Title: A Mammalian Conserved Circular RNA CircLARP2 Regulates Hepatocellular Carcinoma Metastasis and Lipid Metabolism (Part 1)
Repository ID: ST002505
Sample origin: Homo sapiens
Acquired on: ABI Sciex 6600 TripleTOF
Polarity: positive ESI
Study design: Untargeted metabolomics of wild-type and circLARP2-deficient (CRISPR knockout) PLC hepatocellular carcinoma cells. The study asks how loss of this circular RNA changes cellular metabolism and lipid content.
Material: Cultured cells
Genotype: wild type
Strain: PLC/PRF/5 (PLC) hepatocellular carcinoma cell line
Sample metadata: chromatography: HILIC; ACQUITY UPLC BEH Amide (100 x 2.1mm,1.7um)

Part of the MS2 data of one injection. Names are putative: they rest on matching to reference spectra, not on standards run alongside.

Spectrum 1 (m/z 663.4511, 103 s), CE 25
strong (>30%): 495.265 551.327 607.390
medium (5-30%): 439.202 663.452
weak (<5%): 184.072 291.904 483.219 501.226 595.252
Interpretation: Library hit: Tris(2,4-di-tert-butylphenyl)phosphate; C42H63O4P; [M+H]+; CC(C)(C)c1ccc(OP(=O)(Oc2ccc(C(C)(C)C)cc2C(C)(C)C)Oc2ccc(C(C)(C)C)cc2C(C)(C)C)c(C(C)(C)C)c1.

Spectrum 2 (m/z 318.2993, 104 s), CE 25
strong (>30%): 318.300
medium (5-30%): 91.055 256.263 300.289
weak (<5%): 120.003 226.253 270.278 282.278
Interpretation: C18H40NO3+; most likely C18H39NO3 as [M+H]+. No structure assigned.

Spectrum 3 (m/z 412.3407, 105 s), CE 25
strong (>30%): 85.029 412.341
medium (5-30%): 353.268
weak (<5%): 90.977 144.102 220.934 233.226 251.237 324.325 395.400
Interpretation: [M+H]+ of CAR 17:1, C24H45NO4 (rule-based lipid annotation). Double-bond position and branching are not determined.

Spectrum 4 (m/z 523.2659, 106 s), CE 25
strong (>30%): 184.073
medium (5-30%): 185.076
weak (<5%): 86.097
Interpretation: Unassigned.

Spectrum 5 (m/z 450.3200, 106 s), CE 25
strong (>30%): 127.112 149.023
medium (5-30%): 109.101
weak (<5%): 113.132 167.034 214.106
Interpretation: Best ion formula, uncertain: C26H44NO5+.

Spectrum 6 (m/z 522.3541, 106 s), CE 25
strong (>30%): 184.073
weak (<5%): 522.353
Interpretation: The ion is C26H53NO7P+.

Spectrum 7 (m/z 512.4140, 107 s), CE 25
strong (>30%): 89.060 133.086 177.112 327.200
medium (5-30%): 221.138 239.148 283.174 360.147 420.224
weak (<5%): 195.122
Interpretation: C26H58NO8+; most likely C26H54O8 as [M+NH4]+. No structure assigned.
Possible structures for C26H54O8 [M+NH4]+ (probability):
Dodecylheptaglycol, CCCCCCCCCCCCOCCOCCOCCOCCOCCOCCOCCO, p=30%
CCCCCCCCCCC(C)OCCOCCOCCOCCOCCOCCOCCO (in silico), p=5%
none of these, p=65%

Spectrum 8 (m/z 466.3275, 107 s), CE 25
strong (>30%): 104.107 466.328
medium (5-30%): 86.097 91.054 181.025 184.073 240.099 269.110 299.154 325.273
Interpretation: C23H49NO6P+; most likely C23H48NO6P as [M+H]+. No structure assigned.

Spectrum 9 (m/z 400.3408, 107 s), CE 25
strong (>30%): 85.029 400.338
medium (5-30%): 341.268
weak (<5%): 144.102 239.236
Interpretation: Lipid: CAR 16:0 (C23H45NO4, [M+H]+).

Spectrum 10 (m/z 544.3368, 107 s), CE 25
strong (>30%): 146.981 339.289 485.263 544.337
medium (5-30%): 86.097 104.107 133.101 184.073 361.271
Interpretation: C26H52NNaO7P+; most likely C26H52NO7P as [M+Na]+. No structure assigned.

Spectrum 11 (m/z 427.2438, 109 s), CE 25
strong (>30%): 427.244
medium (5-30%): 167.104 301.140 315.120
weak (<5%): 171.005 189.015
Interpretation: C24H36NaO5+; most likely C24H36O5 as [M+Na]+. No structure assigned.
Possible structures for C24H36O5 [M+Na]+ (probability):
CCCCC(CC)COC(=O)c1ccccc1C(=O)OCC(CC)CCC(C)=O (in silico), p=8%
2-O-octanoyl 1-O-octyl benzene-1,2-dicarboxylate, CCCCCCCCOC(=O)c1ccccc1C(=O)OC(=O)CCCCCCC, p=5%
none of these, p=87%

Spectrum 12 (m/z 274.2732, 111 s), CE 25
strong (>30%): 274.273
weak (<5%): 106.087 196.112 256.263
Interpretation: The ion is C16H36NO2+.
Possible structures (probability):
Palmitic acid, CCCCCCCCCCCCCCCC(=O)O as [M+NH4]+, p=11%
Lauryldiethanolamine, CCCCCCCCCCCCN(CCO)CCO as [M+H]+, p=5%
none of these, p=84%

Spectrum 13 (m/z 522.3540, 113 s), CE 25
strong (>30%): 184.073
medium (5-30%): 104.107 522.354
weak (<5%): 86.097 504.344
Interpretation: lysophosphatidylcholine; LPC 18:1; C26H52NO7P; [M+H]+.

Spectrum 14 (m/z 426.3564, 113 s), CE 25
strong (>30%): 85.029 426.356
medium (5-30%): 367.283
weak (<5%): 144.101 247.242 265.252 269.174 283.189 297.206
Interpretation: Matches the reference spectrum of CAR 18:1: C25H47NO4, ion [M+H]+.

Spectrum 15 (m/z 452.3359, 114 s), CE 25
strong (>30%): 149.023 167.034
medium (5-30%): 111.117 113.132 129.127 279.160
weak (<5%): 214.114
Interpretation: C26H46NO5+; most likely C26H42O5 as [M+NH4]+. No structure assigned.

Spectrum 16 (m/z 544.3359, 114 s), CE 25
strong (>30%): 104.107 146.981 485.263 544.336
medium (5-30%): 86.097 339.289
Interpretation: LPC 18:1, C26H52NO7P, [M+Na]+ (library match).

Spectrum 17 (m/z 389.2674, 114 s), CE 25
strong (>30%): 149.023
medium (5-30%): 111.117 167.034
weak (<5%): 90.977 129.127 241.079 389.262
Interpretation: The ion is C24H37O4+.

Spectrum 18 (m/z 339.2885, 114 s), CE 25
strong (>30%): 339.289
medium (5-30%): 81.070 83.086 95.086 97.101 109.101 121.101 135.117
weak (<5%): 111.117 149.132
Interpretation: The ion is C21H39O3+.

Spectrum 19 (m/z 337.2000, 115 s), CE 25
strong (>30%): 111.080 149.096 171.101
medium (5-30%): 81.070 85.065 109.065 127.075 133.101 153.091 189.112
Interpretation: The ion is C19H29O5+. Possibly formed in the source.

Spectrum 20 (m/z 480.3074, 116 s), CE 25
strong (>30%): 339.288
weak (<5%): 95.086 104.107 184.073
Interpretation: lysophosphatidylethanolamine; LPE 18:1; C23H46NO7P; [M+H]+.
